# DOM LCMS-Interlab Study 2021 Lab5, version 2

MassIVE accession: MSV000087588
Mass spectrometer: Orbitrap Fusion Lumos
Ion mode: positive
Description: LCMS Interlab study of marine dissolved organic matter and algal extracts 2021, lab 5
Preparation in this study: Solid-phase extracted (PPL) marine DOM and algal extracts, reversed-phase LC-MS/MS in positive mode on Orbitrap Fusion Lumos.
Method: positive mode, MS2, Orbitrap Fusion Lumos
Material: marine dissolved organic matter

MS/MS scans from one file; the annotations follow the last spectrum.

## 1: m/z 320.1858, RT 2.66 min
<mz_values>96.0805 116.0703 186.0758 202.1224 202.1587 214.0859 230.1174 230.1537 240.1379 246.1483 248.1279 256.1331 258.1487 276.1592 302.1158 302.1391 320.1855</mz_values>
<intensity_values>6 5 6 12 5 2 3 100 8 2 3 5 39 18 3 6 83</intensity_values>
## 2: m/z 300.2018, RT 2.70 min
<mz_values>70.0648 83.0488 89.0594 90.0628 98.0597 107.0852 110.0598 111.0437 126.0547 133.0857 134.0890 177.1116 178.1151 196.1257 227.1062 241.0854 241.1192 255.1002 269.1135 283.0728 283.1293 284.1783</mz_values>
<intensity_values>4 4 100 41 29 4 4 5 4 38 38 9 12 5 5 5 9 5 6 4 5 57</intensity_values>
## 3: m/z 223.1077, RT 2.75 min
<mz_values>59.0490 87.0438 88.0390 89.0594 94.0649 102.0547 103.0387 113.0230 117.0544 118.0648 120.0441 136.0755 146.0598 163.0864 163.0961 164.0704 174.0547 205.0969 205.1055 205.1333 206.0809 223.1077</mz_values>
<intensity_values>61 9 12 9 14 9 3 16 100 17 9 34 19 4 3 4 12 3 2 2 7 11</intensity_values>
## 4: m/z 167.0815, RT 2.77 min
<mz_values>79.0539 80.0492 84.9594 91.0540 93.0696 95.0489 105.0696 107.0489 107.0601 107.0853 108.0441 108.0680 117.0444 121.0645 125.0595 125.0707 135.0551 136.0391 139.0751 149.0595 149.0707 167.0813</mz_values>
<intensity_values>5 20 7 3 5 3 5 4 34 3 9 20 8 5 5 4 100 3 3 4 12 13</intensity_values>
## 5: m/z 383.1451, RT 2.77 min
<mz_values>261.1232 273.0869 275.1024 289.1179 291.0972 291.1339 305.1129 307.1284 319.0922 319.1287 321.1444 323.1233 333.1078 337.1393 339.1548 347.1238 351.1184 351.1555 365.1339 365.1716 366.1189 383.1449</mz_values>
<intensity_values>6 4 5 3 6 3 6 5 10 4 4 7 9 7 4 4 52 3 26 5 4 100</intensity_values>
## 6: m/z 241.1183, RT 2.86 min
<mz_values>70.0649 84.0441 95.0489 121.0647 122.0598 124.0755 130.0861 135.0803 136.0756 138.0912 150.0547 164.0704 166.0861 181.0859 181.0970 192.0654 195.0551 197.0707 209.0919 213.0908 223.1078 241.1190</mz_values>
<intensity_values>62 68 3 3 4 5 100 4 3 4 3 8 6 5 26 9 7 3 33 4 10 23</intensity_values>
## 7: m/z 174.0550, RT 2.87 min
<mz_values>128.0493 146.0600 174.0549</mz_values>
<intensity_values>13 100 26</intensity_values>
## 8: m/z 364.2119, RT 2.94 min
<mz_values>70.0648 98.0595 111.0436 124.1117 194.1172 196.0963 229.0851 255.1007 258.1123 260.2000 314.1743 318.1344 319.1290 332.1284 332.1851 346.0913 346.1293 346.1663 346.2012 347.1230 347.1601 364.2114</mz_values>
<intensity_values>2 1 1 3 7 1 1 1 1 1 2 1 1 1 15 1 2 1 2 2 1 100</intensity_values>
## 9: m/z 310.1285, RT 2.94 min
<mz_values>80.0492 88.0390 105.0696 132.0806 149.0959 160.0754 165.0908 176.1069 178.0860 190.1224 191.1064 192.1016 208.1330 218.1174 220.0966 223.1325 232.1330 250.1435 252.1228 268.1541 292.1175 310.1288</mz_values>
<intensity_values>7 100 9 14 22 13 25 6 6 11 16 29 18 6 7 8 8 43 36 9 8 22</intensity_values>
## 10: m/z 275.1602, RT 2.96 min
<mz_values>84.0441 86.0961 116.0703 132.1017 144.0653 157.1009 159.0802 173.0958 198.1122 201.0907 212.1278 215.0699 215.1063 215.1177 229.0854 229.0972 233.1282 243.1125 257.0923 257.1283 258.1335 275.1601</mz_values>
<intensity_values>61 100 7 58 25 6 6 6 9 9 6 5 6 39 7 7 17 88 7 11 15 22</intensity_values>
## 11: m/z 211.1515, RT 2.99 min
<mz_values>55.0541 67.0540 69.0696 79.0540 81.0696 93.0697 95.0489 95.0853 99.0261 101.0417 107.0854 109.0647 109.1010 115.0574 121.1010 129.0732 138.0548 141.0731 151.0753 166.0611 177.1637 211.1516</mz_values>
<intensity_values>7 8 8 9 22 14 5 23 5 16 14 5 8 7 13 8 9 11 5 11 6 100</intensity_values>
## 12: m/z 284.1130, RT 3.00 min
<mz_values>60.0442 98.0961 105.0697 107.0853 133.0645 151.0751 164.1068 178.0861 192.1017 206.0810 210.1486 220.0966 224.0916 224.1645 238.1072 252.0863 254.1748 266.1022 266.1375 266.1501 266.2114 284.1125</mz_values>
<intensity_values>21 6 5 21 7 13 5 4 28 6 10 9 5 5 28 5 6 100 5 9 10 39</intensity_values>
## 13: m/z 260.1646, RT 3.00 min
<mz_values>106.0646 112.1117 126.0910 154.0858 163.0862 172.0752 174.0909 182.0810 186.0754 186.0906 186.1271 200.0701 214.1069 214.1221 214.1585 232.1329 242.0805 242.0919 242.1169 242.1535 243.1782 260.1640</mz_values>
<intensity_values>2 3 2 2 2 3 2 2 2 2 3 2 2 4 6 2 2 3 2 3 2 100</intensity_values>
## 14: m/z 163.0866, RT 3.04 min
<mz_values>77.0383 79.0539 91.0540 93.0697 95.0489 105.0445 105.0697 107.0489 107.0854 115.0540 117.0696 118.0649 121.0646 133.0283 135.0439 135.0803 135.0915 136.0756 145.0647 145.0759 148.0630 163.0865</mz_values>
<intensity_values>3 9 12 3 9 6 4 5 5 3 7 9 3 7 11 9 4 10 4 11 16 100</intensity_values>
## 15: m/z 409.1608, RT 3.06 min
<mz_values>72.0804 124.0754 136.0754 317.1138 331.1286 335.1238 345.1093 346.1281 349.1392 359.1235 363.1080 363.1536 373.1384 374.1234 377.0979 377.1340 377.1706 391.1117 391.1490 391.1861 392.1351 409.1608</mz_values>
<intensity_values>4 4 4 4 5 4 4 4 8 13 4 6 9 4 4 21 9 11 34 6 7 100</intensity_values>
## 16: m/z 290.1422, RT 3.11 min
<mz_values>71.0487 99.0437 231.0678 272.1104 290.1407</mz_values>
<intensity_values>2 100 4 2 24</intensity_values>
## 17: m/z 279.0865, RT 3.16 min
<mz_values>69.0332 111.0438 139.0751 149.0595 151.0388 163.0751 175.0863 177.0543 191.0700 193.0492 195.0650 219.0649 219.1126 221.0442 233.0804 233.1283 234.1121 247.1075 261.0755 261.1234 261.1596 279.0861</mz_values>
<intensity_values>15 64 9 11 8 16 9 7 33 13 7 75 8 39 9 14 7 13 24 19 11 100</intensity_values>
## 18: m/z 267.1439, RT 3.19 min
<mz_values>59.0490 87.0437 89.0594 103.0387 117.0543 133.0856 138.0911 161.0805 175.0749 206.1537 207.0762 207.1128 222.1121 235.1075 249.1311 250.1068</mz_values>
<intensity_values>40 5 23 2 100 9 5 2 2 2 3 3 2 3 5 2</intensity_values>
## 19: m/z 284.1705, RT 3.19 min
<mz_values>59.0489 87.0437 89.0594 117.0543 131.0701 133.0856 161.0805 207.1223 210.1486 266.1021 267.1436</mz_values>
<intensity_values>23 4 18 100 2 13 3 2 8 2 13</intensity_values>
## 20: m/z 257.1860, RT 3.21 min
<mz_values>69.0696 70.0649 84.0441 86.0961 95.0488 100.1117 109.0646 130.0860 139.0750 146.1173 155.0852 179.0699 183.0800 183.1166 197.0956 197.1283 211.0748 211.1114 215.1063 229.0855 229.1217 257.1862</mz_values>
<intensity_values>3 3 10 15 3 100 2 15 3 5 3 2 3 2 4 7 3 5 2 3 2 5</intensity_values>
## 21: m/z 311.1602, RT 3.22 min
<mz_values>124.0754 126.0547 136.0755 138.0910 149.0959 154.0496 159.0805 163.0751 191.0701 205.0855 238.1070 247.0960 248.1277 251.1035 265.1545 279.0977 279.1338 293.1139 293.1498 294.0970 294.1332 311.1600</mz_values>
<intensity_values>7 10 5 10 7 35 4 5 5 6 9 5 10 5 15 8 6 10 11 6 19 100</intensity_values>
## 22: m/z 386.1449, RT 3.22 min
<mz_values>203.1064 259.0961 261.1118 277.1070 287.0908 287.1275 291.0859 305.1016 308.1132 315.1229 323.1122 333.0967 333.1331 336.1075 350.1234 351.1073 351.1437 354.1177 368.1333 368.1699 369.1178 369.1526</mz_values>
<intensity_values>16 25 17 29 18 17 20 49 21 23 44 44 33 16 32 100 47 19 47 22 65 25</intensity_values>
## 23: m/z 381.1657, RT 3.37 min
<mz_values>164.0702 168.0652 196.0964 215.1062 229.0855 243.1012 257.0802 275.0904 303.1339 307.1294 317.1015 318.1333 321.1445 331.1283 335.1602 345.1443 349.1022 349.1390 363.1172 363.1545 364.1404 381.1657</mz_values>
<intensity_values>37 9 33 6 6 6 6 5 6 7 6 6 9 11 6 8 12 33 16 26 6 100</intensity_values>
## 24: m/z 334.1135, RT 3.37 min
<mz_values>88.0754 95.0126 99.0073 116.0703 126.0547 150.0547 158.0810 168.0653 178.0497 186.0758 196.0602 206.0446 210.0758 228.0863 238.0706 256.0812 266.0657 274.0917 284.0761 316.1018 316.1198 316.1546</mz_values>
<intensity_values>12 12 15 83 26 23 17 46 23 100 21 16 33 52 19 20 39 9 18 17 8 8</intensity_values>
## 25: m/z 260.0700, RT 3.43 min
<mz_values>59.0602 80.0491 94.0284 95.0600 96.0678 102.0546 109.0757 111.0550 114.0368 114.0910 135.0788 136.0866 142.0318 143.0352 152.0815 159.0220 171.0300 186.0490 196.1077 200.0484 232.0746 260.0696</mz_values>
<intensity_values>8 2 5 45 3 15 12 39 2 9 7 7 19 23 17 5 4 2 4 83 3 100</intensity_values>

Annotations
1 (320.1858): Ion formula probably C18H26NO4+. (p = 0.75).
Peak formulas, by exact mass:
- 320.1855 = precursor
- 276.1592 = C16H22NO3+ loss of C2H4O
- 258.1487 = C16H20NO2+ loss of C2H6O2
- 256.1331 = C16H18NO2+ loss of C2H8O2
- 240.1379 = C16H18NO+ loss of C2H8O3
- 230.1537 = C15H20NO+ loss of C3H6O3
- 202.1587 = C14H20N+
- 202.1224 = C13H16NO+
- 186.0758 = C8H12NO4+
- 116.0703 = C5H10NO2+
- 96.0805 = C6H10N+
2 (300.2018): Ion formula C12H30NO7+; adduct and structure open.
Peak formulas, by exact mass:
- 133.0857 = C6H13O3+
- 111.0437 = C6H7O2+
- 89.0594 = C4H9O2+
3 (223.1077): Likely formula C11H14N2O3 ([M+H]+, ion C11H15N2O3+). (p = 0.94).
Peak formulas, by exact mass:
- 223.1077 = precursor
- 206.0809 = C11H12NO3+ loss of NH3
- 174.0547 = C10H8NO2+ loss of CH7NO
- 163.0864 = C9H11N2O+ loss of C2H4O2
- 146.0598 = C9H8NO+ loss of C2H7NO2
- 136.0755 = C8H10NO+ loss of C3H5NO2
- 120.0441 = C7H6NO+
- 118.0648 = C8H8N+
- 117.0544 = C5H9O3+
- 113.0230 = C5H5O3+
- 102.0547 = C4H8NO2+
- 94.0649 = C6H8N+
- 88.0390 = C3H6NO2+
- 87.0438 = C4H7O2+
- 59.0490 = C3H7O+
4 (167.0815): Likely formula C8H10N2O2 ([M+H]+, ion C8H11N2O2+). (p = 0.97).
Peak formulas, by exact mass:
- 167.0813 = precursor
- 149.0707 = C8H9N2O+ loss of H2O
- 135.0551 = C7H7N2O+ loss of CH4O
- 125.0595 = C7H9O2+ loss of CH2N2
- 117.0444 = C7H5N2+ loss of CH6O2
- 108.0680 = C6H8N2+•
- 108.0441 = C6H6NO+ loss of C2H5NO
- 107.0601 = C6H7N2+ loss of C2H4O2
- 107.0489 = C7H7O+ loss of CH4N2O
- 93.0696 = C7H9+ loss of CH2N2O2
- 80.0492 = C5H6N+ loss of C3H5NO2
- 79.0539 = C6H7+ loss of C2H4N2O2
5 (383.1451): Likely formula C17H22N2O8 ([M+H]+, ion C17H23N2O8+).
Peak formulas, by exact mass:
- 383.1449 = precursor
- 365.1339 = C17H21N2O7+ loss of H2O
- 351.1184 = C16H19N2O7+ loss of CH4O
- 347.1238 = C17H19N2O6+ loss of 2 H2O
- 339.1548 = C16H23N2O6+ loss of CO2
- 337.1393 = C16H21N2O6+ loss of CH2O2
- 333.1078 = C16H17N2O6+ loss of CH6O2
- 323.1233 = C15H19N2O6+ loss of C2H4O2
- 321.1444 = C16H21N2O5+ loss of CH2O3
- 319.1287 = C16H19N2O5+ loss of CH2O2 + H2O
- 319.0922 = C15H15N2O6+ loss of C2H8O2
- 307.1284 = C15H19N2O5+ loss of C2H4O3
- 305.1129 = C15H17N2O5+ loss of C2H6O3
- 291.1339 = C15H19N2O4+ loss of C2H4O4
- 291.0972 = C14H15N2O5+ loss of C3H8O3
- 289.1179 = C15H17N2O4+ loss of C2H6O4
- 275.1024 = C14H15N2O4+
- 273.0869 = C14H13N2O4+
- 261.1232 = C14H17N2O3+
6 (241.1183): Ion formula C11H17N2O4+; adduct and structure open. Likely class: Carboxylic acids and derivatives. May be an in-source fragment.
Peak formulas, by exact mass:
- 241.1190 = precursor
- 223.1078 = C11H15N2O3+ loss of H2O
- 209.0919 = C10H13N2O3+ loss of CH4O
- 192.0654 = C10H10NO3+ loss of CH7NO
- 181.0970 = C9H13N2O2+ loss of C2H4O2
- 181.0859 = C10H13O3+ loss of CH4N2O
- 166.0861 = C9H12NO2+ loss of C2H5NO2
- 164.0704 = C9H10NO2+ loss of C2H7NO2
- 138.0912 = C8H12NO+
- 130.0861 = C6H12NO2+
- 124.0755 = C7H10NO+
- 84.0441 = C4H6NO+
- 70.0649 = C4H8N+
7 (174.0550): Likely formula C10H7NO2 ([M+H]+, ion C10H8NO2+). (p = 0.99).
Peak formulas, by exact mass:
- 174.0549 = precursor
- 146.0600 = C9H8NO+ loss of CO
- 128.0493 = C9H6N+ loss of CH2O2
Structure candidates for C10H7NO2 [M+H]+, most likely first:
- 2-quinolinecarboxylic acid, O=C(O)c1ccc2ccccc2n1: 47%
- none of these: 53%
8 (364.2119): Likely formula C20H29NO5 ([M+H]+, ion C20H30NO5+).
Peak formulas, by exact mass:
- 364.2114 = precursor
- 346.2012 = C20H28NO4+ loss of H2O
- 332.1851 = C19H26NO4+ loss of CH4O
- 314.1743 = C19H24NO3+ loss of CH6O2
- 260.2000 = C17H26NO+
- 196.0963 = C10H14NO3+
- 194.1172 = C11H16NO2+
- 124.1117 = C8H14N+
- 111.0436 = C6H7O2+
- 70.0648 = C4H8N+
9 (310.1285): Ion formula C15H20NO6+; adduct and structure open.
Peak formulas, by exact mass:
- 310.1288 = precursor
- 292.1175 = C15H18NO5+ loss of H2O
- 252.1228 = C13H18NO4+ loss of C2H2O2
- 232.1330 = C14H18NO2+ loss of CH2O4
- 223.1325 = C13H19O3+ loss of C2HNO3
- 220.0966 = C12H14NO3+ loss of C3H6O3
- 218.1174 = C13H16NO2+ loss of C2H4O4
- 208.1330 = C12H18NO2+
- 192.1016 = C11H14NO2+
- 191.1064 = C12H15O2+
- 190.1224 = C12H16NO+
- 178.0860 = C10H12NO2+
- 176.1069 = C11H14NO+
- 165.0908 = C10H13O2+
- 160.0754 = C10H10NO+
- 149.0959 = C10H13O+
- 132.0806 = C9H10N+
- 105.0696 = C8H9+
- 88.0390 = C3H6NO2+
- 80.0492 = C5H6N+
10 (275.1602): Likely formula C12H22N2O5 ([M+H]+, ion C12H23N2O5+). Likely class: Carboxylic acids and derivatives.
Peak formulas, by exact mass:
- 275.1601 = precursor
- 258.1335 = C12H20NO5+ loss of NH3
- 212.1278 = C11H18NO3+ loss of CH5NO2
- 198.1122 = C10H16NO3+ loss of C2H7NO2
- 159.0802 = C11H11O+
- 144.0653 = C6H10NO3+
- 132.1017 = C6H14NO2+
- 116.0703 = C5H10NO2+
- 86.0961 = C5H12N+
- 84.0441 = C4H6NO+
Structure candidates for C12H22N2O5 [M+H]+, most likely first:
- COC(=O)C(N)CCC(=O)NC(CC(C)C)C(=O)O (in silico): 10%
- none of these: 90%
11 (211.1515): Ion formula C13H23S+; adduct and structure open. (p = 0.99).
Peak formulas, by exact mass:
- 211.1516 = precursor
- 177.1637 = C13H21+ loss of H2S
- 141.0731 = C8H13S+ loss of C5H10
- 129.0732 = C7H13S+ loss of C6H10
- 121.1010 = C9H13+ loss of C4H10S
- 115.0574 = C6H11S+ loss of C7H12
- 109.1010 = C8H13+
- 107.0854 = C8H11+
- 101.0417 = C5H9S+
- 99.0261 = C5H7S+
- 95.0853 = C7H11+
- 93.0697 = C7H9+
- 81.0696 = C6H9+
- 79.0540 = C6H7+
- 69.0696 = C5H9+
- 67.0540 = C5H7+
- 55.0541 = C4H7+
12 (284.1130): Likely formula C13H17NO6 ([M+H]+, ion C13H18NO6+).
Peak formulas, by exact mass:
- 284.1125 = precursor
- 266.1022 = C13H16NO5+ loss of H2O
- 252.0863 = C12H14NO5+ loss of CH4O
- 238.1072 = C12H16NO4+ loss of CH2O2
- 224.0916 = C11H14NO4+ loss of C2H4O2
- 220.0966 = C12H14NO3+ loss of CH2O2 + H2O
- 206.0810 = C11H12NO3+ loss of C2H6O3
- 192.1017 = C11H14NO2+ loss of C2H4O4
- 178.0861 = C10H12NO2+
- 164.1068 = C10H14NO+
- 151.0751 = C9H11O2+
- 133.0645 = C9H9O+
- 107.0853 = C8H11+
- 105.0697 = C8H9+
- 98.0961 = C6H12N+
- 60.0442 = C2H6NO+
13 (260.1646): Ion formula C16H22NO2+; adduct and structure open. (p = 0.98).
Peak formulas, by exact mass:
- 260.1640 = precursor
- 242.1535 = C16H20NO+ loss of H2O
- 232.1329 = C14H18NO2+ loss of C2H4
- 214.1585 = C15H20N+ loss of CH2O2
- 214.1221 = C14H16NO+ loss of C2H6O
- 186.1271 = C13H16N+ loss of C3H6O2
- 186.0906 = C12H12NO+ loss of C4H10O
- 174.0909 = C11H12NO+ loss of C5H10O
- 172.0752 = C11H10NO+ loss of C5H12O
- 154.0858 = C8H12NO2+
- 126.0910 = C7H12NO+
- 112.1117 = C7H14N+
- 106.0646 = C7H8N+
14 (163.0866): Likely formula C9H10N2O ([M+H]+, ion C9H11N2O+). (p = 0.90).
Peak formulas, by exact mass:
- 163.0865 = precursor
- 148.0630 = C8H8N2O+•
- 145.0759 = C9H9N2+ loss of H2O
- 136.0756 = C8H10NO+ loss of HCN
- 135.0915 = C8H11N2+ loss of CO
- 121.0646 = C8H9O+ loss of CH2N2
- 118.0649 = C8H8N+ loss of CH3NO
- 107.0854 = C8H11+ loss of CN2O
- 107.0489 = C7H7O+ loss of C2H4N2
- 105.0697 = C8H9+ loss of CH2N2O
- 105.0445 = C6H5N2+ loss of C3H6O
- 95.0489 = C6H7O+ loss of C3H4N2
- 93.0697 = C7H9+ loss of C2H2N2O
- 91.0540 = C7H7+ loss of C2H4N2O
- 79.0539 = C6H7+ loss of C3H4N2O
- 77.0383 = C6H5+ loss of C3H6N2O
15 (409.1608): Likely formula C19H24N2O8 ([M+H]+, ion C19H25N2O8+). (p = 0.82).
Peak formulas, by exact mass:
- 409.1608 = precursor
- 391.1490 = C19H23N2O7+ loss of H2O
- 377.1340 = C18H21N2O7+ loss of CH4O
- 374.1234 = C19H20NO7+ loss of H2O + NH3
- 373.1384 = C19H21N2O6+ loss of 2 H2O
- 363.1536 = C18H23N2O6+ loss of CH2O2
- 359.1235 = C18H19N2O6+ loss of CH6O2
- 349.1392 = C17H21N2O6+ loss of C2H4O2
- 346.1281 = C18H20NO6+ loss of CH5NO2
- 335.1238 = C16H19N2O6+ loss of C3H6O2
- 331.1286 = C17H19N2O5+ loss of C2H6O3
- 136.0754 = C8H10NO+
- 124.0754 = C7H10NO+
- 72.0804 = C4H10N+
16 (290.1422): Ion formula C13H24NO4S+; adduct and structure open. (p = 0.95).
Peak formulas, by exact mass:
- 290.1407 = precursor
- 231.0678 = C10H15O4S+ loss of C3H9N
- 99.0437 = C5H7O2+
17 (279.0865): Ion formula C14H15O6+; adduct and structure open.
Peak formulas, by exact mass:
- 279.0861 = precursor
- 261.0755 = C14H13O5+ loss of H2O
- 233.0804 = C13H13O4+ loss of CH2O2
- 221.0442 = C11H9O5+ loss of C3H6O
- 219.0649 = C12H11O4+ loss of C2H4O2
- 195.0650 = C10H11O4+ loss of C4H4O2
- 193.0492 = C10H9O4+ loss of C4H6O2
- 191.0700 = C11H11O3+ loss of C3H4O3
- 177.0543 = C10H9O3+
- 163.0751 = C10H11O2+
- 151.0388 = C8H7O3+
- 149.0595 = C9H9O2+
- 139.0751 = C8H11O2+
- 111.0438 = C6H7O2+
- 69.0332 = C4H5O+
18 (267.1439): Likely formula C11H22O7 ([M+H]+, ion C11H23O7+). Likely class: Carboxylic acids and derivatives.
Peak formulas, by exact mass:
- 133.0856 = C6H13O3+
- 117.0543 = C5H9O3+
- 89.0594 = C4H9O2+
- 87.0437 = C4H7O2+
- 59.0490 = C3H7O+
Structure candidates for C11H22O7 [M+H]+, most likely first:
- COC(=O)COCCOCCOCCOCCO: 22%
- none of these: 78%
19 (284.1705): Likely formula C11H22O7 ([M+NH4]+, ion C11H26NO7+). Likely class: Carboxylic acids and derivatives.
Peak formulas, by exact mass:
- 267.1436 = C11H23O7+ loss of NH3
- 133.0856 = C6H13O3+
- 117.0543 = C5H9O3+
- 89.0594 = C4H9O2+
- 59.0489 = C3H7O+
20 (257.1860): Ion formula C13H25N2O3+; adduct and structure open. (p = 0.99).
Peak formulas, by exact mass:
- 257.1862 = precursor
- 197.1283 = C10H17N2O2+ loss of C3H8O
- 146.1173 = C7H16NO2+
- 130.0860 = C6H12NO2+
- 100.1117 = C6H14N+
- 86.0961 = C5H12N+
- 84.0441 = C4H6NO+
21 (311.1602): Ion formula C15H23N2O5+; adduct and structure open.
Peak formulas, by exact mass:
- 311.1600 = precursor
- 294.1332 = C15H20NO5+ loss of NH3
- 293.1498 = C15H21N2O4+ loss of H2O
- 279.1338 = C14H19N2O4+ loss of CH4O
- 265.1545 = C14H21N2O3+ loss of CH2O2
- 248.1277 = C14H18NO3+ loss of CH5NO2
- 247.0960 = C14H15O4+ loss of CH8N2O
- 238.1070 = C12H16NO4+ loss of C3H7NO
- 205.0855 = C12H13O3+
- 191.0701 = C11H11O3+
- 163.0751 = C10H11O2+
- 159.0805 = C11H11O+
- 154.0496 = C7H8NO3+
- 149.0959 = C10H13O+
- 138.0910 = C8H12NO+
- 136.0755 = C8H10NO+
- 126.0547 = C6H8NO2+
- 124.0754 = C7H10NO+
22 (386.1449): Ion formula C17H24NO9+; adduct and structure open.
Peak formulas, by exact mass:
- 369.1178 = C17H21O9+ loss of NH3
- 368.1333 = C17H22NO8+ loss of H2O
- 354.1177 = C16H20NO8+ loss of CH4O
- 351.1073 = C17H19O8+ loss of H2O + NH3
- 350.1234 = C17H20NO7+ loss of 2 H2O
- 336.1075 = C16H18NO7+ loss of CH6O2
- 333.0967 = C17H17O7+ loss of 2 H2O + NH3
- 323.1122 = C16H19O7+ loss of CH5NO2
- 308.1132 = C15H18NO6+ loss of C2H6O3
- 305.1016 = C16H17O6+ loss of CH7NO3
- 291.0859 = C15H15O6+ loss of C2H9NO3
- 287.0908 = C16H15O5+ loss of CH9NO4
- 277.1070 = C15H17O5+
- 261.1118 = C15H17O4+
- 259.0961 = C15H15O4+
- 203.1064 = C13H15O2+
23 (381.1657): Ion formula C18H25N2O7+; adduct and structure open. (p = 0.99).
Peak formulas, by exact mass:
- 381.1657 = precursor
- 363.1545 = C18H23N2O6+ loss of H2O
- 349.1390 = C17H21N2O6+ loss of CH4O
- 345.1443 = C18H21N2O5+ loss of 2 H2O
- 335.1602 = C17H23N2O5+ loss of CH2O2
- 331.1283 = C17H19N2O5+ loss of CH6O2
- 321.1445 = C16H21N2O5+ loss of C2H4O2
- 318.1333 = C17H20NO5+ loss of CH5NO2
- 317.1015 = C17H17O6+ loss of CH8N2O
- 303.1339 = C16H19N2O4+ loss of C2H6O3
- 275.0904 = C15H15O5+
- 257.0802 = C15H13O4+
- 243.1012 = C15H15O3+
- 229.0855 = C14H13O3+
- 215.1062 = C14H15O2+
- 196.0964 = C10H14NO3+
- 168.0652 = C8H10NO3+
- 164.0702 = C9H10NO2+
24 (334.1135): Ion formula probably C13H20NO9+.
Peak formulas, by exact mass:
- 316.1018 = C13H18NO8+ loss of H2O
- 284.0761 = C12H14NO7+ loss of CH6O2
- 274.0917 = C11H16NO7+ loss of C2H4O2
- 266.0657 = C12H12NO6+ loss of CH8O3
- 256.0812 = C11H14NO6+ loss of C2H6O3
- 238.0706 = C11H12NO5+ loss of C2H8O4
- 228.0863 = C10H14NO5+
- 210.0758 = C10H12NO4+
- 206.0446 = C10H8NO4+
- 196.0602 = C9H10NO4+
- 186.0758 = C8H12NO4+
- 178.0497 = C9H8NO3+
- 168.0653 = C8H10NO3+
- 158.0810 = C7H12NO3+
- 150.0547 = C8H8NO2+
- 126.0547 = C6H8NO2+
- 116.0703 = C5H10NO2+
- 99.0073 = C4H3O3+
- 95.0126 = C5H3O2+
- 88.0754 = C4H10NO+
25 (260.0700): Likely formula C9H13N3O4S ([M+H]+, ion C9H14N3O4S+).
Peak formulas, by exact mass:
- 260.0696 = precursor
- 232.0746 = C8H14N3O3S+ loss of CO
- 200.0484 = C7H10N3O2S+ loss of C2H4O2
- 196.1077 = C9H14N3O2+ loss of O2S
- 159.0220 = C5H7N2O2S+
- 152.0815 = C7H10N3O+
- 142.0318 = C6H8NOS+
- 136.0866 = C7H10N3+
- 114.0910 = C6H12NO+
- 111.0550 = C5H7N2O+
- 109.0757 = C6H9N2+
- 102.0546 = C4H8NO2+
- 95.0600 = C5H7N2+
- 94.0284 = C5H4NO+
- 59.0602 = C2H7N2+
